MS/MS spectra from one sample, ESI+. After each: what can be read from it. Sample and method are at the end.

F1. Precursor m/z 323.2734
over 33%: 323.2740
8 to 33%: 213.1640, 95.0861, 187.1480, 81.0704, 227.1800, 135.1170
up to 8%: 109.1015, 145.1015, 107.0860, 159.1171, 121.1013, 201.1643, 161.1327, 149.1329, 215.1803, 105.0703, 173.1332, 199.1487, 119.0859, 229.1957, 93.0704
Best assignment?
The ion is C24H35+. RT = 335 s.
Peak assignments: 81.0704 C6H9+ | 93.0704 C7H9+ | 95.0861 C7H11+ | 105.0703 C8H9+ | 107.0860 C8H11+ | 109.1015 C8H13+ | 119.0859 C9H11+ | 121.1013 C9H13+ | 135.1170 C10H15+ (C14H20 lost) | 145.1015 C11H13+ (C13H22 lost) | 149.1329 C11H17+ (C13H18 lost) | 159.1171 C12H15+ (C12H20 lost) | 161.1327 C12H17+ (C12H18 lost) | 173.1332 C13H17+ (C11H18 lost) | 187.1480 C14H19+ (C10H16 lost) | 199.1487 C15H19+ (C9H16 lost) | 201.1643 C15H21+ (C9H14 lost) | 213.1640 C16H21+ (C8H14 lost) | 215.1803 C16H23+ (C8H12 lost) | 227.1800 C17H23+ (C7H12 lost) | 229.1957 C17H25+ (C7H10 lost) | 323.2740 C24H35+ (precursor)

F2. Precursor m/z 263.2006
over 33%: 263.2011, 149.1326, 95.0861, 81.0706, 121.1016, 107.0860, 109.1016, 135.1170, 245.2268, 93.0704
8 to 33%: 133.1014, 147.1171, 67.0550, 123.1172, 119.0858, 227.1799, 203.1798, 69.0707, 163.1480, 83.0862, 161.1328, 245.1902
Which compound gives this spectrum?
The ion is C17H27O2+. RT = 339 s.
Peak assignments: 67.0550 C5H7+ (C12H20O2 lost) | 69.0707 C5H9+ (C12H18O2 lost) | 81.0706 C6H9+ (C11H18O2 lost) | 83.0862 C6H11+ (C11H16O2 lost) | 93.0704 C7H9+ (C10H18O2 lost) | 95.0861 C7H11+ (C10H16O2 lost) | 107.0860 C8H11+ (C9H16O2 lost) | 109.1016 C8H13+ (C9H14O2 lost) | 119.0858 C9H11+ (C8H16O2 lost) | 121.1016 C9H13+ (C8H14O2 lost) | 123.1172 C9H15+ (C8H12O2 lost) | 133.1014 C10H13+ (C7H14O2 lost) | 135.1170 C10H15+ (C7H12O2 lost) | 147.1171 C11H15+ (C6H12O2 lost) | 149.1326 C11H17+ (C6H10O2 lost) | 161.1328 C12H17+ (C5H10O2 lost) | 163.1480 C12H19+ (C5H8O2 lost) | 203.1798 C15H23+ (C2H4O2 lost) | 227.1799 C17H23+ (2 H2O lost) | 245.1902 C17H25O+ (H2O lost) | 263.2011 C17H27O2+ (precursor)

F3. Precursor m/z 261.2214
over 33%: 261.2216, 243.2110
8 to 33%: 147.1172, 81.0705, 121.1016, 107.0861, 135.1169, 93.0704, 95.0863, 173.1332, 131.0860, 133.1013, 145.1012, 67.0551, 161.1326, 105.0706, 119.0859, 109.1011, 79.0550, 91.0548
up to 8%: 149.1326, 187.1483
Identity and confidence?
The ion is C18H29O+. Likely class: Fatty Acyls. RT = 339 s.
Peak assignments: 67.0551 C5H7+ (C13H22O lost) | 79.0550 C6H7+ (C12H22O lost) | 81.0705 C6H9+ (C12H20O lost) | 91.0548 C7H7+ (C11H22O lost) | 93.0704 C7H9+ (C11H20O lost) | 95.0863 C7H11+ (C11H18O lost) | 105.0706 C8H9+ (C10H20O lost) | 107.0861 C8H11+ (C10H18O lost) | 109.1011 C8H13+ (C10H16O lost) | 119.0859 C9H11+ (C9H18O lost) | 121.1016 C9H13+ (C9H16O lost) | 131.0860 C10H11+ (C8H18O lost) | 133.1013 C10H13+ (C8H16O lost) | 135.1169 C10H15+ (C8H14O lost) | 145.1012 C11H13+ (C7H16O lost) | 147.1172 C11H15+ (C7H14O lost) | 149.1326 C11H17+ (C7H12O lost) | 161.1326 C12H17+ (C6H12O lost) | 173.1332 C13H17+ (C5H12O lost) | 187.1483 C14H19+ (C4H10O lost) | 243.2110 C18H27+ (H2O lost) | 261.2216 C18H29O+ (precursor)

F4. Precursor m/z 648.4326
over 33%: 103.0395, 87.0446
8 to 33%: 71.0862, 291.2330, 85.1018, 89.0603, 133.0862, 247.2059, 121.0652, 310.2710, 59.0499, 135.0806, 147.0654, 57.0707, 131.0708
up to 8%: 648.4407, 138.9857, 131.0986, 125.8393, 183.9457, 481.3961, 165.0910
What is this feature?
C33H62NO11+; most likely C33H58O11 as [M+NH4]+. No structure assigned. RT = 341 s.
Possible structures for C33H58O11 [M+NH4]+ (probability): CCCCCCCCCc1ccc(OCCOCCOCCOCCOCCOCCOCCOCCOCC(=O)O)cc1 (in silico) (0.11) | CCC(C)CCC(CC)c1ccc(OCCOCCOCCOCCOCCOCCOCCOCCOCC(=O)O)cc1 (0.05) | something else (0.84)
Peak assignments: 57.0707 C4H9+ | 59.0499 C3H7O+ | 71.0862 C5H11+ | 85.1018 C6H13+ | 87.0446 C4H7O2+ | 89.0603 C4H9O2+ | 103.0395 C4H7O3+ | 121.0652 C8H9O+ | 131.0708 C6H11O3+ | 133.0862 C6H13O3+ | 135.0806 C9H11O+ | 147.0654 C6H11O4+ | 165.0910 C10H13O2+ | 247.2059 C17H27O+ | 291.2330 C19H31O2+ | 648.4407 C33H62NO11+ (precursor)

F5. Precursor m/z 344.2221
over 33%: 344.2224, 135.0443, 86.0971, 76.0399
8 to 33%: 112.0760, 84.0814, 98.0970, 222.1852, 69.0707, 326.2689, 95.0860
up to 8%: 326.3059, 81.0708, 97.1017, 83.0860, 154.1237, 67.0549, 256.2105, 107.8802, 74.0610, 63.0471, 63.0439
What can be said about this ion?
C21H30NO3+; most likely C21H29NO3 as [M+H]+. No structure assigned. RT = 341 s.
Possible structures for C21H29NO3 [M+H]+ (probability): Piperolein B, O=C(CCCCCCC=Cc1ccc2c(c1)OCO2)N1CCCCC1 (0.30) | CC(CCCCC=Cc1ccc2c(c1)OCO2)C(=O)N1CCCCC1 (in silico) (0.03) | something else (0.67)
Peak assignments: 69.0707 C5H9+ | 76.0399 C2H6NO2+ | 81.0708 C6H9+ | 83.0860 C6H11+ | 84.0814 C5H10N+ | 86.0971 C5H12N+ | 95.0860 C7H11+ | 97.1017 C7H13+ | 98.0970 C6H12N+ | 112.0760 C6H10NO+ | 135.0443 C8H7O2+ | 154.1237 C9H16NO+ (C12H14O2 lost) | 222.1852 C14H24NO+ (C7H6O2 lost) | 344.2224 C21H30NO3+ (precursor)

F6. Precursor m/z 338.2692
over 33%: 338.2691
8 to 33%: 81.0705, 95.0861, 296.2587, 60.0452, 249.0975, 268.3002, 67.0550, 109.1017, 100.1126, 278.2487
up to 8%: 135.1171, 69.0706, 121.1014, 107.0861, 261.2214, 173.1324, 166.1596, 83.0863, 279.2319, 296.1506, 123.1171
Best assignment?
The ion is C20H36NO3+. RT = 342 s.
Peak assignments: 60.0452 C2H6NO+ | 67.0550 C5H7+ | 69.0706 C5H9+ | 81.0705 C6H9+ | 83.0863 C6H11+ | 95.0861 C7H11+ | 100.1126 C6H14N+ | 107.0861 C8H11+ | 109.1017 C8H13+ | 121.1014 C9H13+ | 123.1171 C9H15+ | 135.1171 C10H15+ | 166.1596 C11H20N+ (C9H16O3 lost) | 173.1324 C13H17+ (C7H19NO3 lost) | 261.2214 C18H29O+ (C2H7NO2 lost) | 278.2487 C18H32NO+ (C2H4O2 lost) | 279.2319 C18H31O2+ (C2H5NO lost) | 296.2587 C18H34NO2+ (C2H2O lost) | 338.2691 C20H36NO3+ (precursor)

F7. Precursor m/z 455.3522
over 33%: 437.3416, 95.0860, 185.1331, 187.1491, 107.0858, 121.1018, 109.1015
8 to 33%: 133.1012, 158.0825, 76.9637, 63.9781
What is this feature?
The ion is C30H47O3+. RT = 342 s.
Peak assignments: 95.0860 C7H11+ | 107.0858 C8H11+ | 109.1015 C8H13+ | 121.1018 C9H13+ | 133.1012 C10H13+ | 185.1331 C14H17+ | 187.1491 C14H19+ | 437.3416 C30H45O2+ (H2O lost)

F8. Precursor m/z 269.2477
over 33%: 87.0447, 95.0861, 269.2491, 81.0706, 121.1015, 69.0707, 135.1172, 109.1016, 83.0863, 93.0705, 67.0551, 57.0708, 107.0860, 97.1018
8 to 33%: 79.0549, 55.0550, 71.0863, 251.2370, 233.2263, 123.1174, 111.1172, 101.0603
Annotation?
The ion is C17H33O2+. RT = 343 s.
Peak assignments: 55.0550 C4H7+ | 57.0708 C4H9+ | 67.0551 C5H7+ | 69.0707 C5H9+ | 71.0863 C5H11+ (C12H22O2 lost) | 79.0549 C6H7+ (C11H26O2 lost) | 81.0706 C6H9+ (C11H24O2 lost) | 83.0863 C6H11+ (C11H22O2 lost) | 87.0447 C4H7O2+ (C13H26 lost) | 93.0705 C7H9+ (C10H24O2 lost) | 95.0861 C7H11+ (C10H22O2 lost) | 97.1018 C7H13+ (C10H20O2 lost) | 101.0603 C5H9O2+ (C12H24 lost) | 107.0860 C8H11+ (C9H22O2 lost) | 109.1016 C8H13+ (C9H20O2 lost) | 111.1172 C8H15+ (C9H18O2 lost) | 121.1015 C9H13+ (C8H20O2 lost) | 123.1174 C9H15+ (C8H18O2 lost) | 135.1172 C10H15+ (C7H18O2 lost) | 233.2263 C17H29+ (2 H2O lost) | 251.2370 C17H31O+ (H2O lost) | 269.2491 C17H33O2+ (precursor)

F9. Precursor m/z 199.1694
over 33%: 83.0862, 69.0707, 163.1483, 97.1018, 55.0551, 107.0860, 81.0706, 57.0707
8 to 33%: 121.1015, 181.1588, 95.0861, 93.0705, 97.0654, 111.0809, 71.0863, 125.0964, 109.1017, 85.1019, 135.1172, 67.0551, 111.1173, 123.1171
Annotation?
The ion is C12H23O2+. RT = 345 s.
Possible structures (probability): 5-Dodecanolide, CCCCCCCC1CCCC(=O)O1 as [M+H]+ (0.30) | 3-hydroxylauric acid, CCCCCCCCCC(O)CC(=O)O as [M+H-H2O]+ (0.03) | something else (0.67)
Peak assignments: 55.0551 C4H7+ (C8H16O2 lost) | 57.0707 C4H9+ (C8H14O2 lost) | 67.0551 C5H7+ (C7H16O2 lost) | 69.0707 C5H9+ (C7H14O2 lost) | 71.0863 C5H11+ (C7H12O2 lost) | 81.0706 C6H9+ (C6H14O2 lost) | 83.0862 C6H11+ (C6H12O2 lost) | 85.1019 C6H13+ (C6H10O2 lost) | 93.0705 C7H9+ (C5H14O2 lost) | 95.0861 C7H11+ (C5H12O2 lost) | 97.0654 C6H9O+ (C6H14O lost) | 97.1018 C7H13+ (C5H10O2 lost) | 107.0860 C8H11+ (C4H12O2 lost) | 109.1017 C8H13+ (C4H10O2 lost) | 111.0809 C7H11O+ (C5H12O lost) | 111.1173 C8H15+ (C4H8O2 lost) | 121.1015 C9H13+ (C3H10O2 lost) | 123.1171 C9H15+ (C3H8O2 lost) | 125.0964 C8H13O+ (C4H10O lost) | 135.1172 C10H15+ (C2H8O2 lost) | 163.1483 C12H19+ (2 H2O lost) | 181.1588 C12H21O+ (H2O lost)

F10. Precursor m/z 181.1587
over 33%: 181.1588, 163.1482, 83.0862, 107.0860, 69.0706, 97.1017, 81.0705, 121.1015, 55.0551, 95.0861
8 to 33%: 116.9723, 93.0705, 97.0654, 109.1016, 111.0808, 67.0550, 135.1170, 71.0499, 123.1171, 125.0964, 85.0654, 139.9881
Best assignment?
The ion is C12H21O+. RT = 346 s.
Peak assignments: 55.0551 C4H7+ (C8H14O lost) | 67.0550 C5H7+ (C7H14O lost) | 69.0706 C5H9+ (C7H12O lost) | 71.0499 C4H7O+ (C8H14 lost) | 81.0705 C6H9+ (C6H12O lost) | 83.0862 C6H11+ (C6H10O lost) | 85.0654 C5H9O+ (C7H12 lost) | 93.0705 C7H9+ (C5H12O lost) | 95.0861 C7H11+ (C5H10O lost) | 97.0654 C6H9O+ (C6H12 lost) | 97.1017 C7H13+ (C5H8O lost) | 107.0860 C8H11+ (C4H10O lost) | 109.1016 C8H13+ (C4H8O lost) | 111.0808 C7H11O+ (C5H10 lost) | 121.1015 C9H13+ (C3H8O lost) | 123.1171 C9H15+ (C3H6O lost) | 125.0964 C8H13O+ (C4H8 lost) | 135.1170 C10H15+ (C2H6O lost) | 163.1482 C12H19+ (H2O lost) | 181.1588 C12H21O+ (precursor)

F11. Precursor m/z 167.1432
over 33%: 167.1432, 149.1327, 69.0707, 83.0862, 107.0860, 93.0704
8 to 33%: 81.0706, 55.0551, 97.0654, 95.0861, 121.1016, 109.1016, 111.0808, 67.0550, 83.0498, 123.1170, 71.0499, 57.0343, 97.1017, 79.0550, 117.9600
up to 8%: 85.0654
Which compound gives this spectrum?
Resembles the [M+H-2H2O]+ spectrum of 12-Hydroxy lauric acid (O=C(O)CCCCCCCCCCCO, m/z 181.1587); the precursor differs by -CH2. 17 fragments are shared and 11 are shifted. That gives C11H19O+. RT = 346 s.
Peak assignments: 55.0551 C4H7+ (C7H12O lost) | 57.0343 C3H5O+ (C8H14 lost) | 67.0550 C5H7+ (C6H12O lost) | 69.0707 C5H9+ (C6H10O lost) | 71.0499 C4H7O+ (C7H12 lost) | 79.0550 C6H7+ (C5H12O lost) | 81.0706 C6H9+ (C5H10O lost) | 83.0498 C5H7O+ (C6H12 lost) | 83.0862 C6H11+ (C5H8O lost) | 85.0654 C5H9O+ (C6H10 lost) | 93.0704 C7H9+ (C4H10O lost) | 95.0861 C7H11+ (C4H8O lost) | 97.0654 C6H9O+ (C5H10 lost) | 97.1017 C7H13+ (C4H6O lost) | 107.0860 C8H11+ (C3H8O lost) | 109.1016 C8H13+ (C3H6O lost) | 111.0808 C7H11O+ (C4H8 lost) | 121.1016 C9H13+ (C2H6O lost) | 123.1170 C9H15+ (C2H4O lost) | 149.1327 C11H17+ (H2O lost) | 167.1432 C11H19O+ (precursor)

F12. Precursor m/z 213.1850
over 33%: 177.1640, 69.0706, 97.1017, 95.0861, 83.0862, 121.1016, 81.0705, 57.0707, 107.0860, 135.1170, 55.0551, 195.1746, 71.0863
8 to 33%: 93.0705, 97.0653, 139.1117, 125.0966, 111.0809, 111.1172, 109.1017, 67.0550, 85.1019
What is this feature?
The ion is C13H25O2+. RT = 348 s.
Possible structures (probability): 13-Hydroxytridecanoic acid, O=C(O)CCCCCCCCCCCCO as [M+H-H2O]+ (0.04) | delta-Tridecalactone, CCCCCCCCC1CCCC(=O)O1 as [M+H]+ (0.04) | 8-hydroxytridecanoic acid, CCCCCC(O)CCCCCCC(=O)O as [M+H-H2O]+ (0.03) | something else (0.89)
Peak assignments: 55.0551 C4H7+ (C9H18O2 lost) | 57.0707 C4H9+ (C9H16O2 lost) | 67.0550 C5H7+ (C8H18O2 lost) | 69.0706 C5H9+ (C8H16O2 lost) | 71.0863 C5H11+ (C8H14O2 lost) | 81.0705 C6H9+ (C7H16O2 lost) | 83.0862 C6H11+ (C7H14O2 lost) | 85.1019 C6H13+ (C7H12O2 lost) | 93.0705 C7H9+ (C6H16O2 lost) | 95.0861 C7H11+ (C6H14O2 lost) | 97.0653 C6H9O+ (C7H16O lost) | 97.1017 C7H13+ (C6H12O2 lost) | 107.0860 C8H11+ (C5H14O2 lost) | 109.1017 C8H13+ (C5H12O2 lost) | 111.0809 C7H11O+ (C6H14O lost) | 111.1172 C8H15+ (C5H10O2 lost) | 125.0966 C8H13O+ (C5H12O lost) | 135.1170 C10H15+ (C3H10O2 lost) | 139.1117 C9H15O+ (C4H10O lost) | 177.1640 C13H21+ (2 H2O lost) | 195.1746 C13H23O+ (H2O lost)

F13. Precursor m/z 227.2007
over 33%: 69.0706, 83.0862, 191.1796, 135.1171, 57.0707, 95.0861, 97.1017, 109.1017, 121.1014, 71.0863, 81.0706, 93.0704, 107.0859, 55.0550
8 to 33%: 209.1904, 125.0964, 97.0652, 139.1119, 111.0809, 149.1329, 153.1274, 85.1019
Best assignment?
The ion is C14H27O2+. RT = 348 s.
Peak assignments: 55.0550 C4H7+ (C10H20O2 lost) | 57.0707 C4H9+ (C10H18O2 lost) | 69.0706 C5H9+ (C9H18O2 lost) | 71.0863 C5H11+ (C9H16O2 lost) | 81.0706 C6H9+ (C8H18O2 lost) | 83.0862 C6H11+ (C8H16O2 lost) | 85.1019 C6H13+ (C8H14O2 lost) | 93.0704 C7H9+ (C7H18O2 lost) | 95.0861 C7H11+ (C7H16O2 lost) | 97.0652 C6H9O+ (C8H18O lost) | 97.1017 C7H13+ (C7H14O2 lost) | 107.0859 C8H11+ (C6H16O2 lost) | 109.1017 C8H13+ (C6H14O2 lost) | 111.0809 C7H11O+ (C7H16O lost) | 121.1014 C9H13+ (C5H14O2 lost) | 125.0964 C8H13O+ (C6H14O lost) | 139.1119 C9H15O+ (C5H12O lost) | 149.1329 C11H17+ (C3H10O2 lost) | 153.1274 C10H17O+ (C4H10O lost) | 191.1796 C14H23+ (2 H2O lost) | 209.1904 C14H25O+ (H2O lost)

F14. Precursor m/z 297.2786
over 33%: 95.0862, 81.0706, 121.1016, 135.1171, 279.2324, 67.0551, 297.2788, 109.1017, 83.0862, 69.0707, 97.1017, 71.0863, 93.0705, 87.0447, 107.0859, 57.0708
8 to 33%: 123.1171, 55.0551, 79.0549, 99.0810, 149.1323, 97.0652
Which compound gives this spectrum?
C19H37O2+; most likely C19H36O2 as [M+H]+. No structure assigned. RT = 349 s.
Peak assignments: 55.0551 C4H7+ | 57.0708 C4H9+ | 67.0551 C5H7+ | 69.0707 C5H9+ | 71.0863 C5H11+ | 79.0549 C6H7+ | 81.0706 C6H9+ | 83.0862 C6H11+ | 87.0447 C4H7O2+ | 93.0705 C7H9+ | 95.0862 C7H11+ | 97.0652 C6H9O+ | 97.1017 C7H13+ | 99.0810 C6H11O+ (C13H26O lost) | 107.0859 C8H11+ (C11H26O2 lost) | 109.1017 C8H13+ (C11H24O2 lost) | 121.1016 C9H13+ (C10H24O2 lost) | 123.1171 C9H15+ (C10H22O2 lost) | 135.1171 C10H15+ (C9H22O2 lost) | 149.1323 C11H17+ (C8H20O2 lost) | 297.2788 C19H37O2+ (precursor)

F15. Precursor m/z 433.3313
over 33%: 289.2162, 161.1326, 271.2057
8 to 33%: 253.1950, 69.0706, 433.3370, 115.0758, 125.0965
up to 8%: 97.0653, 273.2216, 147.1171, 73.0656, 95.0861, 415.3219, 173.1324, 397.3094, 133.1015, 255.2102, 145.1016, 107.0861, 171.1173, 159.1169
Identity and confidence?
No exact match. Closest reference: Tigogenin, CC1CCC2(OC1)OC1CC3C4CCC5CC(O)CCC5(C)C4CCC3(C)C1C2C ([M+H]+ 417.3363), shifted by +15.9949 (+O). (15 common, 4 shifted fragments) Formula C27H44O4, [M+H]+. The formula is firmer than the structure. RT = 350 s.
Peak assignments: 69.0706 C5H9+ | 95.0861 C7H11+ | 97.0653 C6H9O+ | 107.0861 C8H11+ | 125.0965 C8H13O+ | 133.1015 C10H13+ | 145.1016 C11H13+ | 147.1171 C11H15+ | 159.1169 C12H15+ | 161.1326 C12H17+ | 173.1324 C13H17+ | 271.2057 C19H27O+ (C8H18O3 lost) | 273.2216 C19H29O+ (C8H16O3 lost) | 289.2162 C19H29O2+ (C8H16O2 lost) | 433.3370 C27H45O4+ (precursor)

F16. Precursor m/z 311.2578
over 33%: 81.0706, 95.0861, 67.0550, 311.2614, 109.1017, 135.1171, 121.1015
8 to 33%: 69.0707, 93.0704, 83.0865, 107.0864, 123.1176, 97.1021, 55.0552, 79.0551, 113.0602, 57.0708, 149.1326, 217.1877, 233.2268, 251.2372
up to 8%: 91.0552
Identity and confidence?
The ion is C19H35O3+. RT = 352 s.
Peak assignments: 55.0552 C4H7+ | 57.0708 C4H9+ | 67.0550 C5H7+ | 69.0707 C5H9+ | 79.0551 C6H7+ | 81.0706 C6H9+ | 83.0865 C6H11+ | 91.0552 C7H7+ | 93.0704 C7H9+ | 95.0861 C7H11+ | 97.1021 C7H13+ | 107.0864 C8H11+ | 109.1017 C8H13+ | 113.0602 C6H9O2+ (C13H26O lost) | 121.1015 C9H13+ (C10H22O3 lost) | 123.1176 C9H15+ (C10H20O3 lost) | 135.1171 C10H15+ (C9H20O3 lost) | 149.1326 C11H17+ (C8H18O3 lost) | 233.2268 C17H29+ (C2H6O3 lost) | 251.2372 C17H31O+ (C2H4O2 lost) | 311.2614 C19H35O3+ (precursor)

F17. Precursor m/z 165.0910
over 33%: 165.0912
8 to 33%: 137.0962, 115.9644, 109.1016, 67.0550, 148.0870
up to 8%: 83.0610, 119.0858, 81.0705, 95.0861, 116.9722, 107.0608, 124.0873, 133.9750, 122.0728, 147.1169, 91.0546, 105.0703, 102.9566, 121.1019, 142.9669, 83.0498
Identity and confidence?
The ion is C10H13O2+. May be an in-source fragment. RT = 354 s.
Peak assignments: 67.0550 C5H7+ (C5H6O2 lost) | 81.0705 C6H9+ (C4H4O2 lost) | 91.0546 C7H7+ (C3H6O2 lost) | 95.0861 C7H11+ (C3H2O2 lost) | 105.0703 C8H9+ (C2H4O2 lost) | 109.1016 C8H13+ (C2O2 lost) | 119.0858 C9H11+ (CH2O2 lost) | 122.0728 C8H10O+• | 137.0962 C9H13O+ (CO lost) | 165.0912 C10H13O2+ (precursor)

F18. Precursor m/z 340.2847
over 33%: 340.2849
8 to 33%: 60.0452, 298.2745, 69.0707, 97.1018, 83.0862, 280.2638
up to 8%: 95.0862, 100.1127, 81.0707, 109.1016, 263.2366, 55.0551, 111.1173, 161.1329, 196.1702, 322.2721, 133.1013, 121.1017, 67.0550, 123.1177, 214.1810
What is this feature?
C20H38NO3+; most likely C20H37NO3 as [M+H]+. No structure assigned. Likely class: Fatty Acyls. RT = 355 s.
Peak assignments: 55.0551 C4H7+ | 60.0452 C2H6NO+ | 67.0550 C5H7+ | 69.0707 C5H9+ | 81.0707 C6H9+ | 83.0862 C6H11+ | 95.0862 C7H11+ | 97.1018 C7H13+ | 100.1127 C6H14N+ | 109.1016 C8H13+ | 111.1173 C8H15+ | 121.1017 C9H13+ | 123.1177 C9H15+ | 133.1013 C10H13+ | 161.1329 C12H17+ (C8H21NO3 lost) | 196.1702 C12H22NO+ (C8H16O2 lost) | 214.1810 C12H24NO2+ (C8H14O lost) | 280.2638 C18H34NO+ (C2H4O2 lost) | 298.2745 C18H36NO2+ (C2H2O lost) | 340.2849 C20H38NO3+ (precursor)

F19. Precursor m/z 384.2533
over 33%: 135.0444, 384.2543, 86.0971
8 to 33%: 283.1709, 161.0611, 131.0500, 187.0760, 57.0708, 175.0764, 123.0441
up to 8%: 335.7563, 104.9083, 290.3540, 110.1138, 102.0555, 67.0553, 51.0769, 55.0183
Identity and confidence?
C24H33NO3, seen as [M+H]+. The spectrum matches guineensine, C(=CC=CC(=O)NCC(C)C)CCCCCCC=Cc1ccc2c(c1)OCO2 (MSI level 2). Chain isomers are possible. Compound class: Organoheterocyclic compounds / Benzodioxoles. RT = 364 s.
Peak assignments: 57.0708 C4H9+ | 67.0553 C5H7+ | 86.0971 C5H12N+ | 123.0441 C7H7O2+ | 131.0500 C9H7O+ | 135.0444 C8H7O2+ | 161.0611 C10H9O2+ | 175.0764 C11H11O2+ | 187.0760 C12H11O2+ (C12H23NO lost) | 283.1709 C19H23O2+ (C5H11NO lost) | 384.2543 C24H34NO3+ (precursor)

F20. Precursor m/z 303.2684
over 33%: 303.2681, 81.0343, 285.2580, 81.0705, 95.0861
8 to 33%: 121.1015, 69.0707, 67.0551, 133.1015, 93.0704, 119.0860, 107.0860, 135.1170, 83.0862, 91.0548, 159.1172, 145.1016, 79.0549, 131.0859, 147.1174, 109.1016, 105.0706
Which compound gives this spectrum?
The ion is C21H35O+. RT = 366 s.
Peak assignments: 67.0551 C5H7+ | 69.0707 C5H9+ | 79.0549 C6H7+ | 81.0343 C5H5O+ | 81.0705 C6H9+ | 83.0862 C6H11+ | 91.0548 C7H7+ | 93.0704 C7H9+ | 95.0861 C7H11+ | 105.0706 C8H9+ (C13H26O lost) | 107.0860 C8H11+ (C13H24O lost) | 109.1016 C8H13+ (C13H22O lost) | 119.0860 C9H11+ (C12H24O lost) | 121.1015 C9H13+ (C12H22O lost) | 131.0859 C10H11+ (C11H24O lost) | 133.1015 C10H13+ (C11H22O lost) | 135.1170 C10H15+ (C11H20O lost) | 145.1016 C11H13+ (C10H22O lost) | 147.1174 C11H15+ (C10H20O lost) | 159.1172 C12H15+ (C9H20O lost) | 285.2580 C21H33+ (H2O lost) | 303.2681 C21H35O+ (precursor)

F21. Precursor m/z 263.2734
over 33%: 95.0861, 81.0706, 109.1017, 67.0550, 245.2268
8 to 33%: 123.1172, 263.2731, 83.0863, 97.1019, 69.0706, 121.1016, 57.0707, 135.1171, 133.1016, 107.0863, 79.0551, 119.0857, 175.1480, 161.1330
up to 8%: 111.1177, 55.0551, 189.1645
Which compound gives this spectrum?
The ion is C19H35+. RT = 371 s.
Peak assignments: 55.0551 C4H7+ | 57.0707 C4H9+ | 67.0550 C5H7+ (C14H28 lost) | 69.0706 C5H9+ (C14H26 lost) | 79.0551 C6H7+ (C13H28 lost) | 81.0706 C6H9+ (C13H26 lost) | 83.0863 C6H11+ (C13H24 lost) | 95.0861 C7H11+ (C12H24 lost) | 97.1019 C7H13+ (C12H22 lost) | 107.0863 C8H11+ (C11H24 lost) | 109.1017 C8H13+ (C11H22 lost) | 111.1177 C8H15+ (C11H20 lost) | 121.1016 C9H13+ (C10H22 lost) | 123.1172 C9H15+ (C10H20 lost) | 135.1171 C10H15+ (C9H20 lost) | 263.2731 C19H35+ (precursor)

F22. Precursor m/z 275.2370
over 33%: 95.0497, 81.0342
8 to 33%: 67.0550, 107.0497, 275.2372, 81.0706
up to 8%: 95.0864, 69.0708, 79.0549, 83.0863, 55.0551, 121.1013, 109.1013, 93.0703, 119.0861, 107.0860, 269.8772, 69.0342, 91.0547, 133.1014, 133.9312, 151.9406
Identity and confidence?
The ion is C19H31O+. RT = 374 s.
Peak assignments: 55.0551 C4H7+ | 67.0550 C5H7+ | 69.0708 C5H9+ | 79.0549 C6H7+ (C13H24O lost) | 81.0342 C5H5O+ (C14H26 lost) | 81.0706 C6H9+ (C13H22O lost) | 83.0863 C6H11+ (C13H20O lost) | 95.0497 C6H7O+ (C13H24 lost) | 95.0864 C7H11+ (C12H20O lost) | 107.0497 C7H7O+ (C12H24 lost) | 109.1013 C8H13+ (C11H18O lost) | 121.1013 C9H13+ (C10H18O lost) | 275.2372 C19H31O+ (precursor)

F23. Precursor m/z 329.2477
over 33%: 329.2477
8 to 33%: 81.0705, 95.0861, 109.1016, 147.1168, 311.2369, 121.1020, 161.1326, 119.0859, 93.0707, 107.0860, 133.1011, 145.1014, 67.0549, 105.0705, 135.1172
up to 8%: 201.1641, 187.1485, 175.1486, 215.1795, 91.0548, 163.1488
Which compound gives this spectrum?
The ion is C22H33O2+. RT = 381 s.
Peak assignments: 67.0549 C5H7+ | 81.0705 C6H9+ | 91.0548 C7H7+ | 93.0707 C7H9+ | 95.0861 C7H11+ | 105.0705 C8H9+ | 107.0860 C8H11+ | 109.1016 C8H13+ | 119.0859 C9H11+ | 121.1020 C9H13+ | 133.1011 C10H13+ (C12H20O2 lost) | 135.1172 C10H15+ (C12H18O2 lost) | 145.1014 C11H13+ (C11H20O2 lost) | 147.1168 C11H15+ (C11H18O2 lost) | 161.1326 C12H17+ (C10H16O2 lost) | 163.1488 C12H19+ (C10H14O2 lost) | 175.1486 C13H19+ (C9H14O2 lost) | 187.1485 C14H19+ (C8H14O2 lost) | 201.1641 C15H21+ (C7H12O2 lost) | 215.1795 C16H23+ (C6H10O2 lost) | 311.2369 C22H31O+ (H2O lost) | 329.2477 C22H33O2+ (precursor)

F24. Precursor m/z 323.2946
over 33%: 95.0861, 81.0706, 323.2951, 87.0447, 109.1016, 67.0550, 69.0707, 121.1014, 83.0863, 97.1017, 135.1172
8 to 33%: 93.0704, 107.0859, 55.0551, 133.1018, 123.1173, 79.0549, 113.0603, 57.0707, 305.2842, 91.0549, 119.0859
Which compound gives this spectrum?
The ion is C21H39O2+. Likely class: Fatty Acyls. RT = 383 s.
Peak assignments: 55.0551 C4H7+ | 57.0707 C4H9+ | 67.0550 C5H7+ | 69.0707 C5H9+ | 79.0549 C6H7+ | 81.0706 C6H9+ | 83.0863 C6H11+ | 87.0447 C4H7O2+ | 91.0549 C7H7+ | 93.0704 C7H9+ | 95.0861 C7H11+ | 97.1017 C7H13+ | 107.0859 C8H11+ | 109.1016 C8H13+ | 113.0603 C6H9O2+ | 119.0859 C9H11+ | 121.1014 C9H13+ | 123.1173 C9H15+ | 133.1018 C10H13+ (C11H26O2 lost) | 135.1172 C10H15+ (C11H24O2 lost) | 305.2842 C21H37O+ (H2O lost) | 323.2951 C21H39O2+ (precursor)

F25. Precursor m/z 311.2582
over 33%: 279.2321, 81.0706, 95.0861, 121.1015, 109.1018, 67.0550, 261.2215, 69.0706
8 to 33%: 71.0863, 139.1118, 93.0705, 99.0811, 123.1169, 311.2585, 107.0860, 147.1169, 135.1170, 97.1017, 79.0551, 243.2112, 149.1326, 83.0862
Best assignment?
The ion is C19H35O3+. RT = 383 s.
Peak assignments: 67.0550 C5H7+ | 69.0706 C5H9+ | 71.0863 C5H11+ | 79.0551 C6H7+ | 81.0706 C6H9+ | 83.0862 C6H11+ | 93.0705 C7H9+ | 95.0861 C7H11+ | 97.1017 C7H13+ | 99.0811 C6H11O+ | 107.0860 C8H11+ | 109.1018 C8H13+ | 121.1015 C9H13+ (C10H22O3 lost) | 123.1169 C9H15+ (C10H20O3 lost) | 135.1170 C10H15+ (C9H20O3 lost) | 139.1118 C9H15O+ (C10H20O2 lost) | 147.1169 C11H15+ (C8H20O3 lost) | 149.1326 C11H17+ (C8H18O3 lost) | 243.2112 C18H27+ (CH8O3 lost) | 261.2215 C18H29O+ (CH6O2 lost) | 279.2321 C18H31O2+ (CH4O lost) | 311.2585 C19H35O3+ (precursor)

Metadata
Organism: Homo sapiens
Acquired on: Q Exactive
Run details: time: visit T1; clinical group: rheumatoid arthritis; method: C18 reverse phase, ESI positive, Q Exactive; material: feces; treatment: anti-inflammatory diet; extract: methanol-water (1:1)
Dataset: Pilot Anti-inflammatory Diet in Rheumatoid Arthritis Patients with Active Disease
